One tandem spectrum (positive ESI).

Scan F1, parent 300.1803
85.0289,"15" C4H5O2+
107.0859,"50" C8H11+
124.1122,"15"
152.1070,"41" C9H14NO+
155.1066,"25" C9H15O2+
170.1176,"28" C9H16NO2+
181.0860,"21" C10H13O3+
184.1332,"21" C10H18NO2+
210.1488,"23" C12H20NO2+ loss of C3H6O3
223.1327,"39" C13H19O3+ loss of C2H7NO2
225.1120,"30" C12H17O4+ loss of C3H9NO
265.1434,"50" C15H21O4+ loss of H2O + NH3
282.1336,"29"
283.1537,"100" C15H23O5+ loss of NH3
ID: The ion is C15H26NO5+. Observed at 6.6 min.

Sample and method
Source given for the study: environmental samples
Mass spectrometer: Q Exactive
Sample: depth (m): 10; material: seawater dissolved organic matter; setting: reef; extract: solid phase extraction (PPL), methanol elution; method: C18 reverse phase, Q Exactive
Data set: DOM samples from Aruba 2019
Tags: dissolved organic matter
Accession: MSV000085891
